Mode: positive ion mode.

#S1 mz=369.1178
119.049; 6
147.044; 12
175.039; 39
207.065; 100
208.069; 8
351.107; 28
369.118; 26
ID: The ion is C17H21O9+. (p = 1.00). RT = 168 s.
Peak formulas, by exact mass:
  m/z 351.107 C17H19O8+ loss of H2O
  m/z 207.065 C11H11O4+ loss of C6H10O5
  m/z 175.039 C10H7O3+ loss of C7H14O6
  m/z 147.044 C9H7O2+
  m/z 119.049 C8H7O+

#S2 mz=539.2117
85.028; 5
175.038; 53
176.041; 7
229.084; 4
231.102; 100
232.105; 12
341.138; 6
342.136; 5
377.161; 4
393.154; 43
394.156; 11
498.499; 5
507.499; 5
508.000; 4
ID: C26H35O12+; most likely C26H34O12 as [M+H]+. No structure assigned. (p = 0.94). RT = 171 s.
Structure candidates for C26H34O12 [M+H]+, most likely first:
  18% CC(C)=CCc1c(OC2OC(COC3OC(C)C(O)C(O)C3O)C(O)C(O)C2O)ccc2ccc(=O)oc12 (in silico)
  82% not listed
Peak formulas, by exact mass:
  m/z 393.154 C20H25O8+ loss of C6H10O4
  m/z 377.161 C20H25O7+ loss of C6H10O5
  m/z 341.138 C20H21O5+ loss of C6H14O7
  m/z 231.102 C14H15O3+
  m/z 229.084 C14H13O3+
  m/z 175.038 C10H7O3+
  m/z 85.028 C4H5O2+

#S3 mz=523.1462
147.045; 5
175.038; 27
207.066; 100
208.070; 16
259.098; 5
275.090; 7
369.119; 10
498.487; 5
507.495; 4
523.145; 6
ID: C24H27O13+; most likely C24H26O13 as [M+H]+. No structure assigned. (p = 0.95). RT = 183 s.
Peak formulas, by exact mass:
  m/z 369.119 C17H21O9+ loss of C7H6O4
  m/z 275.090 C15H15O5+
  m/z 259.098 C15H15O4+
  m/z 207.066 C11H11O4+
  m/z 175.038 C10H7O3+

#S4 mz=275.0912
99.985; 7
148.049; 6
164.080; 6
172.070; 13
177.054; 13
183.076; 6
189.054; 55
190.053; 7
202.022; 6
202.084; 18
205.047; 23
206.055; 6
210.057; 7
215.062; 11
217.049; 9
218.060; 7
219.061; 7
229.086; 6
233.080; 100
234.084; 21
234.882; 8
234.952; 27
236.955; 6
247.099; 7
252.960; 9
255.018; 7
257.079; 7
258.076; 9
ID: The ion is C15H15O5+. (p = 0.92). RT = 199 s.
Peak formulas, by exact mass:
  m/z 257.079 C15H13O4+ loss of H2O
  m/z 233.080 C13H13O4+ loss of C2H2O
  m/z 229.086 C14H13O3+ loss of CH2O2
  m/z 217.049 C12H9O4+ loss of C3H6O
  m/z 189.054 C11H9O3+ loss of C4H6O2
  m/z 177.054 C10H9O3+ loss of C5H6O2

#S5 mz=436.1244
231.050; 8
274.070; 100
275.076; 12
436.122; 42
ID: C20H22NO10+; most likely C20H21NO10 as [M+H]+. No structure assigned. (p = 0.91). RT = 209 s.
Peak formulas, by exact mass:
  m/z 436.122 C20H22NO10+ (precursor)
  m/z 274.070 C14H12NO5+ loss of C6H10O5
  m/z 231.050 C9H11O7+

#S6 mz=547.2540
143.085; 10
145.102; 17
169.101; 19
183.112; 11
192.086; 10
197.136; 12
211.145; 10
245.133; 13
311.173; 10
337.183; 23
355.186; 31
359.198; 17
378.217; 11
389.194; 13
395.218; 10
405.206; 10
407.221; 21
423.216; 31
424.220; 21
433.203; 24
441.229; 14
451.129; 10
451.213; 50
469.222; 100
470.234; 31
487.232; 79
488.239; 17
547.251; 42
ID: The ion is C29H39O10+. (p = 0.99). RT = 220 s.
Peak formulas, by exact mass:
  m/z 547.251 C29H39O10+ (precursor)
  m/z 487.232 C27H35O8+ loss of C2H4O2
  m/z 469.222 C27H33O7+ loss of C2H6O3
  m/z 451.213 C27H31O6+ loss of C2H8O4
  m/z 441.229 C26H33O6+ loss of C3H6O4
  m/z 423.216 C26H31O5+ loss of C3H8O5
  m/z 407.221 C26H31O4+ loss of C3H8O6
  m/z 405.206 C26H29O4+ loss of C3H10O6
  m/z 395.218 C25H31O4+ loss of C4H8O6
  m/z 389.194 C22H29O6+ loss of C7H10O4
  m/z 337.183 C15H29O8+
  m/z 245.133 C19H17+
  m/z 169.101 C13H13+
  m/z 145.102 C11H13+
  m/z 143.085 C11H11+

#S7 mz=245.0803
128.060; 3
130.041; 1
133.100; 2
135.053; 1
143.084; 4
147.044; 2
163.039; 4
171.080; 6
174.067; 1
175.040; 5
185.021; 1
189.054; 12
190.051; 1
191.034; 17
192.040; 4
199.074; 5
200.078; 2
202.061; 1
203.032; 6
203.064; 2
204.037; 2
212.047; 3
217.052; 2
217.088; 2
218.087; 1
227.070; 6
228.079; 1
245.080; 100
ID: The ion is C14H13O4+. Class: Coumarins and derivatives. (p = 1.00). RT = 227 s.
Peak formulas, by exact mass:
  m/z 245.080 C14H13O4+ (precursor)
  m/z 227.070 C14H11O3+ loss of H2O
  m/z 203.032 C11H7O4+ loss of C3H6
  m/z 199.074 C13H11O2+ loss of CH2O2
  m/z 191.034 C10H7O4+ loss of C4H6
  m/z 189.054 C11H9O3+ loss of C3H4O
  m/z 175.040 C10H7O3+ loss of C4H6O
  m/z 171.080 C12H11O+ loss of C2H2O3
  m/z 163.039 C9H7O3+ loss of C5H6O
  m/z 147.044 C9H7O2+ loss of C5H6O2
  m/z 143.084 C11H11+ loss of C3H2O4

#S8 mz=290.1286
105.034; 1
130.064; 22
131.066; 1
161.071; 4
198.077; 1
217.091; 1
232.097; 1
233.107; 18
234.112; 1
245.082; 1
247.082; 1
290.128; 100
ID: C18H16N3O+; most likely C18H15N3O as [M+H]+. No structure assigned. (p = 0.91). RT = 228 s.
Peak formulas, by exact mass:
  m/z 290.128 C18H16N3O+ (precursor)
  m/z 233.107 C16H13N2+ loss of C2H3NO
  m/z 161.071 C9H9N2O+ loss of C9H7N
  m/z 130.064 C9H8N+ loss of C9H8N2O
  m/z 105.034 C7H5O+ loss of C11H11N3

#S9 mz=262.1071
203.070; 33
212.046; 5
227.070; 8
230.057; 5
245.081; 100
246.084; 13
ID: The ion is C14H16NO4+. (p = 1.00). RT = 230 s.
Peak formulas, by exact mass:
  m/z 245.081 C14H13O4+ loss of NH3
  m/z 227.070 C14H11O3+ loss of H2O + NH3
  m/z 203.070 C12H11O3+ loss of C2H5NO

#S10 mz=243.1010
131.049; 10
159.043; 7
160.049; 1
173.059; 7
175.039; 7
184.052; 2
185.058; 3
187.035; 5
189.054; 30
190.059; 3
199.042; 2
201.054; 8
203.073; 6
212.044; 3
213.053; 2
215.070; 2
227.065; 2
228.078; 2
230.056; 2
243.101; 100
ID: The ion is C15H15O3+. (p = 1.00). RT = 234 s.
Peak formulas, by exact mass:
  m/z 243.101 C15H15O3+ (precursor)
  m/z 215.070 C13H11O3+ loss of C2H4
  m/z 213.053 C13H9O3+ loss of C2H6
  m/z 201.054 C12H9O3+ loss of C3H6
  m/z 189.054 C11H9O3+ loss of C4H6
  m/z 185.058 C12H9O2+ loss of C3H6O
  m/z 175.039 C10H7O3+ loss of C5H8
  m/z 173.059 C11H9O2+ loss of C4H6O
  m/z 159.043 C10H7O2+ loss of C5H8O
  m/z 131.049 C9H7O+ loss of C6H8O2

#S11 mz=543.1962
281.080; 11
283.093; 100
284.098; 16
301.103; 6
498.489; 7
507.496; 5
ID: The ion is C30H32NaO8+. (p = 0.94). RT = 235 s.
Peak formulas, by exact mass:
  m/z 301.103 C15H18NaO5+
  m/z 283.093 C15H16NaO4+

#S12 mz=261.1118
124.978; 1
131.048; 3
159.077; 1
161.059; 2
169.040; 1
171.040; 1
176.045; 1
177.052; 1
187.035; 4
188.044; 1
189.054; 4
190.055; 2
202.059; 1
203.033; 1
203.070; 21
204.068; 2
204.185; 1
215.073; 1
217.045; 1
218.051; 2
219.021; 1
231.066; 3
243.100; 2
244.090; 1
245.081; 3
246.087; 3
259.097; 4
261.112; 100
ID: The ion is C15H17O4+. (p = 1.00). RT = 239 s.
Peak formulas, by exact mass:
  m/z 261.112 C15H17O4+ (precursor)
  m/z 245.081 C14H13O4+ loss of CH4
  m/z 243.100 C15H15O3+ loss of H2O
  m/z 231.066 C13H11O4+ loss of C2H6
  m/z 203.070 C12H11O3+ loss of C3H6O
  m/z 203.033 C11H7O4+ loss of C4H10
  m/z 189.054 C11H9O3+ loss of C4H8O
  m/z 161.059 C10H9O2+ loss of C5H8O2
  m/z 131.048 C9H7O+ loss of C6H10O3

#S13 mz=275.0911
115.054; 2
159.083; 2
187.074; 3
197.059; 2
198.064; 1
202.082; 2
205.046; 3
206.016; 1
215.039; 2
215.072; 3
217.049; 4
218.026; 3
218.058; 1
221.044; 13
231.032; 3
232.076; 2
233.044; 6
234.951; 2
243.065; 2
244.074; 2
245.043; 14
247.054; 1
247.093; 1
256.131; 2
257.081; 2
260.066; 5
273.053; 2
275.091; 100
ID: C15H15O5+; most likely C15H14O5 as [M+H]+. No structure assigned. Class: Coumarins and derivatives. (p = 0.95). RT = 259 s.
Peak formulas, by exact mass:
  m/z 275.091 C15H15O5+ (precursor)
  m/z 257.081 C15H13O4+ loss of H2O
  m/z 245.043 C13H9O5+ loss of C2H6
  m/z 243.065 C14H11O4+ loss of CH4O
  m/z 233.044 C12H9O5+ loss of C3H6
  m/z 221.044 C11H9O5+ loss of C4H6
  m/z 217.049 C12H9O4+ loss of C3H6O
  m/z 197.059 C13H9O2+ loss of C2H6O3
  m/z 187.074 C12H11O2+ loss of C3H4O3
  m/z 115.054 C9H7+ loss of C6H8O5

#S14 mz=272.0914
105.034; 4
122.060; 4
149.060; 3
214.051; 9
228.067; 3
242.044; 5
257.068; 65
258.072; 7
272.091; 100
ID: C15H14NO4+; most likely C15H13NO4 as [M+H]+. No structure assigned. (p = 0.98). RT = 262 s.
Peak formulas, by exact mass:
  m/z 272.091 C15H14NO4+ (precursor)
  m/z 242.044 C13H8NO4+ loss of C2H6
  m/z 214.051 C12H8NO3+ loss of C3H6O
  m/z 149.060 C9H9O2+ loss of C6H5NO2
  m/z 122.060 C7H8NO+ loss of C8H6O3
  m/z 105.034 C7H5O+ loss of C8H9NO3

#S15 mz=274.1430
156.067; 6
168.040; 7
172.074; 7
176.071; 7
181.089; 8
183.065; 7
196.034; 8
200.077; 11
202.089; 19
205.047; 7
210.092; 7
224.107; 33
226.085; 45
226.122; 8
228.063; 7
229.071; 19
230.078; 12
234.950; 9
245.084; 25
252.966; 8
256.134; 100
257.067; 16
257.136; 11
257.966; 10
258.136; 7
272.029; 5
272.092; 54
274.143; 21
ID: C16H20NO3+; most likely C16H19NO3 as [M+H]+. No structure assigned. (p = 0.91). RT = 267 s.
Structure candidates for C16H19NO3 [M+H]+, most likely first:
  30% COc1c(C=CC(C)(C)O)c(=O)n(C)c2ccccc12
  70% not listed
Peak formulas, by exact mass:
  m/z 274.143 C16H20NO3+ (precursor)
  m/z 256.134 C16H18NO2+ loss of H2O
  m/z 226.122 C15H16NO+ loss of CH4O2
  m/z 226.085 C14H12NO2+ loss of C2H8O
  m/z 224.107 C15H14NO+ loss of CH6O2
  m/z 210.092 C14H12NO+ loss of C2H8O2
  m/z 176.071 C10H10NO2+ loss of C6H10O
  m/z 156.067 C7H10NO3+ loss of C9H10

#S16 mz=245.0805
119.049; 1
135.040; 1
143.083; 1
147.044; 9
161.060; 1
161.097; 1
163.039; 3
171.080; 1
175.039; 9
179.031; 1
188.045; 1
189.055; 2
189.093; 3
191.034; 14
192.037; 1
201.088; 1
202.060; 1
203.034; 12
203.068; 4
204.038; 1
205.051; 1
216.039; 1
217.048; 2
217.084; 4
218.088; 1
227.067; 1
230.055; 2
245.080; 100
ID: The ion is C14H13O4+. (p = 1.00). RT = 276 s.
Peak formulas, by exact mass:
  m/z 245.080 C14H13O4+ (precursor)
  m/z 217.084 C13H13O3+ loss of CO
  m/z 217.048 C12H9O4+ loss of C2H4
  m/z 205.051 C11H9O4+ loss of C3H4
  m/z 203.068 C12H11O3+ loss of C2H2O
  m/z 203.034 C11H7O4+ loss of C3H6
  m/z 191.034 C10H7O4+ loss of C4H6
  m/z 189.055 C11H9O3+ loss of C3H4O
  m/z 175.039 C10H7O3+ loss of C4H6O
  m/z 171.080 C12H11O+ loss of C2H2O3
  m/z 163.039 C9H7O3+ loss of C5H6O
  m/z 161.097 C11H13O+ loss of C3O3
  m/z 161.060 C10H9O2+ loss of C4H4O2
  m/z 147.044 C9H7O2+ loss of C5H6O2
  m/z 119.049 C8H7O+ loss of C6H6O3

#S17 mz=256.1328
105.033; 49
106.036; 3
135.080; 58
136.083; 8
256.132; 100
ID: The ion is C16H18NO2+. Class: Benzene and substituted derivatives. (p = 1.00). RT = 279 s.
Peak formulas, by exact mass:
  m/z 256.132 C16H18NO2+ (precursor)
  m/z 135.080 C9H11O+ loss of C7H7NO
  m/z 105.033 C7H5O+ loss of C9H13NO

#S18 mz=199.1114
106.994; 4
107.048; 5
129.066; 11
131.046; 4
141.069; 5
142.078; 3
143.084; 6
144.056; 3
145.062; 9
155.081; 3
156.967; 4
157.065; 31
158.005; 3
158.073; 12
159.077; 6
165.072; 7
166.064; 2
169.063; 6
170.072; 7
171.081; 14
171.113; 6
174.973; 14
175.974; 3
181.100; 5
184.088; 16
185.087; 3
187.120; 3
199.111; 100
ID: The ion is C14H15O+. (p = 1.00). RT = 279 s.
Peak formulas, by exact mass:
  m/z 199.111 C14H15O+ (precursor)
  m/z 181.100 C14H13+ loss of H2O
  m/z 171.081 C12H11O+ loss of C2H4
  m/z 157.065 C11H9O+ loss of C3H6
  m/z 143.084 C11H11+ loss of C3H4O
  m/z 141.069 C11H9+ loss of C3H6O
  m/z 107.048 C7H7O+ loss of C7H8

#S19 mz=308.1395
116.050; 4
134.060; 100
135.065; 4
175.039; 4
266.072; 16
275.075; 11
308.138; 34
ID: C18H18N3O2+; most likely C18H17N3O2 as [M+H]+. No structure assigned. (p = 0.96). RT = 282 s.
Structure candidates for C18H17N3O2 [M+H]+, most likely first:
  37% Anitrazafen, COc1ccc(-c2nnc(C)nc2-c2ccc(OC)cc2)cc1
  7% CNc1ccccc1C(=O)NCC(=O)c1c[nH]c2ccccc12 (in silico)
  56% not listed
Peak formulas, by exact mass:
  m/z 308.138 C18H18N3O2+ (precursor)
  m/z 134.060 C8H8NO+ loss of C10H10N2O
  m/z 116.050 C8H6N+ loss of C10H12N2O2

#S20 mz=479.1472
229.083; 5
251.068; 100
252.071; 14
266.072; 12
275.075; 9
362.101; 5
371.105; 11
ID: The ion is C28H24NaO6+. (p = 0.96). RT = 283 s

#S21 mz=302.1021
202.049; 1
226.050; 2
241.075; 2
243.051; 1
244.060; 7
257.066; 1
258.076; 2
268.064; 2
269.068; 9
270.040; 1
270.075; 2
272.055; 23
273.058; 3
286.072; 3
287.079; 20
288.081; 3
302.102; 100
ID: C16H16NO5+; most likely C16H15NO5 as [M+H]+. No structure assigned. (p = 0.97). RT = 296 s.
Structure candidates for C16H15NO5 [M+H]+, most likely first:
  35% Citrusinine I, COc1cc(O)c2c(=O)c3cccc(O)c3n(C)c2c1OC
  6% Citpressine I, COc1cc(O)c2c(=O)c3ccc(O)c(OC)c3n(C)c2c1
  59% not listed
Peak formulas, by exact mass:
  m/z 302.102 C16H16NO5+ (precursor)
  m/z 286.072 C15H12NO5+ loss of CH4
  m/z 272.055 C14H10NO5+ loss of C2H6
  m/z 270.075 C15H12NO4+ loss of CH4O
  m/z 258.076 C14H12NO4+ loss of C2H4O
  m/z 244.060 C13H10NO4+ loss of C3H6O
  m/z 226.050 C13H8NO3+ loss of C3H8O2
  m/z 202.049 C11H8NO3+ loss of C5H8O2

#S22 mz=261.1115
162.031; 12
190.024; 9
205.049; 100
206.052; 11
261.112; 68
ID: The ion is C15H17O4+. (p = 1.00). RT = 307 s.
Peak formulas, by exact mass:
  m/z 261.112 C15H17O4+ (precursor)
  m/z 205.049 C11H9O4+ loss of C4H8

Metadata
Sample origin: Citrus sinensis
Acquired on: maXis 4G
Preparation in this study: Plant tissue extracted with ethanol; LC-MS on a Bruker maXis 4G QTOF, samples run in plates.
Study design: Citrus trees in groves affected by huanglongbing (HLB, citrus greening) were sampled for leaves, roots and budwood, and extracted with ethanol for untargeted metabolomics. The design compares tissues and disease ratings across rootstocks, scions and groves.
Genotype: rootstock: Sour Orange
Hlb disease rating: 1
Strain: Parson Brown
Material: Roots
Health: Non-Survivor
Project: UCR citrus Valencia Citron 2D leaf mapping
